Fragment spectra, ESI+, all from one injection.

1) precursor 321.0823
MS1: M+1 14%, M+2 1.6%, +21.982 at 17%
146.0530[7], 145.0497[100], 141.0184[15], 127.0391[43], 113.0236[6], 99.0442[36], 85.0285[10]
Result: Formula C12H16O10 ([M+H]+), rings plus double bonds: 5. No structure assigned. Retention time: 97 s. Collision energy 35.
Annotated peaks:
85.0285 C4H5O2+
99.0442 C5H7O2+
113.0236 C5H5O3+
127.0391 C6H7O3+
141.0184 C6H5O4+
145.0497 C6H9O4+

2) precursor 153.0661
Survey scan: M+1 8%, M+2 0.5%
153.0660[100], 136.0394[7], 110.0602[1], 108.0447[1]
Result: Ion C7H9N2O2+, likely [M+H]+ of C7H8N2O2; structure open. Retention time: 113 s. Collision energy 35.
Annotated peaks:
108.0447 C6H6NO+ (CH3NO lost)
110.0602 C6H8NO+ (HNCO lost)
136.0394 C7H6NO2+ (NH3 lost)
153.0660 C7H9N2O2+ precursor
Ranked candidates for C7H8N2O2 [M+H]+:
N1-Methyl-4-pyridone-3-carboxamide, Cn1ccc(=O)c(C(N)=O)c1 0.18
N1-Methyl-2-pyridone-5-carboxamide, Cn1cc(C(N)=O)ccc1=O 0.04
other 0.78

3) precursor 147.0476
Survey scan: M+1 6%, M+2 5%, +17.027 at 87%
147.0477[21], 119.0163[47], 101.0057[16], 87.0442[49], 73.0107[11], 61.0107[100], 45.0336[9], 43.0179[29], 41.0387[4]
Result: Ion formula probably C6H11O2S+. Retention time: 109 s. Collision energy 35.
Annotated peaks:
41.0387 C3H5+
43.0179 C2H3O+
45.0336 C2H5O+
61.0107 C2H5S+ (C4H6O2 lost)
73.0107 C3H5S+ (C3H6O2 lost)
87.0442 C4H7O2+ (C2H4S lost)
101.0057 C4H5OS+ (C2H6O lost)
119.0163 C4H7O2S+ (C2H4 lost)
147.0477 C6H11O2S+ precursor

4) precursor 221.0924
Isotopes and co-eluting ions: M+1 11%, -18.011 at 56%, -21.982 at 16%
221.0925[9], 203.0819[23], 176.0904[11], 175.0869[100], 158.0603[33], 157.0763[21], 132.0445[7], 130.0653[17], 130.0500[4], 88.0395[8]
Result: Ion C11H13N2O3+, likely [M+H]+ of C11H12N2O3; structure open. Retention time: 115 s. Collision energy 35.
Annotated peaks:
88.0395 C3H6NO2+
130.0500 C5H8NO3+ (C6H5N lost)
130.0653 C9H8N+ (C2H5NO3 lost)
132.0445 C8H6NO+ (C3H7NO2 lost)
157.0763 C10H9N2+ (CH2O2 + H2O lost)
158.0603 C10H8NO+ (CH5NO2 lost)
175.0869 C10H11N2O+ (CH2O2 lost)
203.0819 C11H11N2O2+ (H2O lost)
221.0925 C11H13N2O3+ precursor
Ranked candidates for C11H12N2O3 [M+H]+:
Oxindolylalanine, NC(CC1C(=O)Nc2ccccc21)C(=O)O 0.37
O=C(O)C1CC2c3ccccc3NOC2N1 0.04
2-(3-amino-2-oxo-3,4-dihydro-1H-quinolin-4-yl)acetic acid, NC1C(=O)Nc2ccccc2C1CC(=O)O 0.04
O=C(O)C1CC2(O)c3ccccc3NC2N1 0.03
other 0.52

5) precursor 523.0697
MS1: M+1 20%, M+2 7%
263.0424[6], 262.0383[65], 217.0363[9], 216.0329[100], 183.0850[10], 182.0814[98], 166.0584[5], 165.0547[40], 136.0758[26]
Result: Composition C18H23N2O12S2+; not identified further. Likely class: Carboxylic acids and derivatives. Retention time: 103 s. Collision energy 35.
Annotated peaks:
136.0758 C8H10NO+
165.0547 C9H9O3+
182.0814 C9H12NO3+
216.0329 C8H10NO4S+
262.0383 C9H12NO6S+

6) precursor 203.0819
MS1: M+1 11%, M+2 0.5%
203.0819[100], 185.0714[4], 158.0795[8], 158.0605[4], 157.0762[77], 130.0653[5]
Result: Composition C11H11N2O2+; not identified further. Retention time: 116 s. Collision energy 35.
Annotated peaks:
130.0653 C9H8N+ (C2H3NO2 lost)
157.0762 C10H9N2+ (CH2O2 lost)
158.0605 C10H8NO+ (CH3NO lost)
185.0714 C11H9N2O+ (H2O lost)
203.0819 C11H11N2O2+ precursor

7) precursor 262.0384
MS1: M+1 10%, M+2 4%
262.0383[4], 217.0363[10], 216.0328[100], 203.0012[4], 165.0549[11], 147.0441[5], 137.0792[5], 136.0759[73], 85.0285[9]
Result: Composition C9H12NO6S+; not identified further. Likely class: Carboxylic acids and derivatives. Retention time: 102 s. Collision energy 35.
Annotated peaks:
85.0285 C4H5O2+
136.0759 C8H10NO+
165.0549 C9H9O3+ (H3NO3S lost)
203.0012 C7H7O5S+ (C2H5NO lost)
216.0328 C8H10NO4S+ (CH2O2 lost)
262.0383 C9H12NO6S+ precursor

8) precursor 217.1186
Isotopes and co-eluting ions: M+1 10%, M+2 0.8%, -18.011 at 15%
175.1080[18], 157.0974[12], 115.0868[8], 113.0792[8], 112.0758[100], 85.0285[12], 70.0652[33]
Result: C9H16N2O4, seen as [M+H]+. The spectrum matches 2,5-Bis(acetylamino)pentanoic acid, O=C(C)NC(CCCNC(C)=O)C(=O)O (MSI level 2). Retention time: 111 s. Collision energy 35.
Annotated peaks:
70.0652 C4H8N+
85.0285 C4H5O2+
112.0758 C6H10NO+
115.0868 C5H11N2O+
157.0974 C7H13N2O2+ (C2H4O2 lost)
175.1080 C7H15N2O3+ (C2H2O lost)

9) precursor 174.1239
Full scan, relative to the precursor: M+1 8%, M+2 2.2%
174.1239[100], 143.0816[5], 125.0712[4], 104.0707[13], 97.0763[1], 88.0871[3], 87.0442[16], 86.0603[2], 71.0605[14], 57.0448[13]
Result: Ion C7H16N3O2+, likely [M+H]+ of C7H15N3O2; structure open. Likely class: Carboxylic acids and derivatives. Retention time: 105 s. Collision energy 35.
Annotated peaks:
57.0448 C2H5N2+
71.0605 C3H7N2+
86.0603 C4H8NO+ (C3H8N2O lost)
87.0442 C4H7O2+ (C3H9N3 lost)
88.0871 C3H10N3+ (C4H6O2 lost)
97.0763 C5H9N2+ (C2H7NO2 lost)
104.0707 C4H10NO2+ (C3H6N2 lost)
125.0712 C6H9N2O+ (CH7NO lost)
143.0816 C6H11N2O2+ (CH5N lost)
174.1239 C7H16N3O2+ precursor
Ranked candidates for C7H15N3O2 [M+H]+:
CN=C(NC)NCCCC(=O)O (in silico) 0.21
other 0.79

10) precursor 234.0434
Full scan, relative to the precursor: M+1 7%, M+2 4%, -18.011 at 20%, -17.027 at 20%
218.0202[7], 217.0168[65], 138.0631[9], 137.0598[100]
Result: Composition C8H12NO5S+; not identified further. Likely class: Organic sulfuric acids and derivatives. Retention time: 101 s. Collision energy 35.
Annotated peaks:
137.0598 C8H9O2+ (H3NO3S lost)
217.0168 C8H9O5S+ (NH3 lost)

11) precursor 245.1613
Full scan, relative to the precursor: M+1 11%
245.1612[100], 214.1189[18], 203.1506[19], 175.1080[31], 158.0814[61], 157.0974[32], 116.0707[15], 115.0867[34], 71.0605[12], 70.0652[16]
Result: Ion C10H21N4O3+, likely [M+H]+ of C10H20N4O3; structure open. Likely class: Carboxylic acids and derivatives. Retention time: 98 s. Collision energy 35.
Annotated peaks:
70.0652 C4H8N+
71.0605 C3H7N2+
115.0867 C5H11N2O+
116.0707 C5H10NO2+
157.0974 C7H13N2O2+ (C3H8N2O lost)
158.0814 C7H12NO3+ (C3H9N3 lost)
175.1080 C7H15N2O3+ (C3H6N2 lost)
203.1506 C8H19N4O2+ (C2H2O lost)
214.1189 C9H16N3O3+ (CH5N lost)
245.1612 C10H21N4O3+ precursor
Ranked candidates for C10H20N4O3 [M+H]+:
CN=C(NC)NCCCC(NC(C)=O)C(=O)O (in silico) 0.23
other 0.77

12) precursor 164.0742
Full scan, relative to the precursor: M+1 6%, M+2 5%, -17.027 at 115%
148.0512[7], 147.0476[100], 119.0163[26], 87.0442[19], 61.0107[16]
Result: Composition C6H14NO2S+; not identified further. Likely class: Carboxylic acids and derivatives. Retention time: 109 s. Collision energy 35.
Annotated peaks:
61.0107 C2H5S+
87.0442 C4H7O2+ (C2H7NS lost)
119.0163 C4H7O2S+ (C2H7N lost)
147.0476 C6H11O2S+ (NH3 lost)

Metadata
MS platform: Thermo Orbitrap Exploris 480
Preparation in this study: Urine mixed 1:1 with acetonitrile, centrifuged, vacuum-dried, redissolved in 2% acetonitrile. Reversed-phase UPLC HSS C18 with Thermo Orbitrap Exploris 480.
Run type: pooled QC
Sample metadata: chromatography: Reversed phase; ACQUITY UPLC HSS C18 (100 x 2.1mm,1.8um); sample source: Solvent Mixture; material: Urine
Data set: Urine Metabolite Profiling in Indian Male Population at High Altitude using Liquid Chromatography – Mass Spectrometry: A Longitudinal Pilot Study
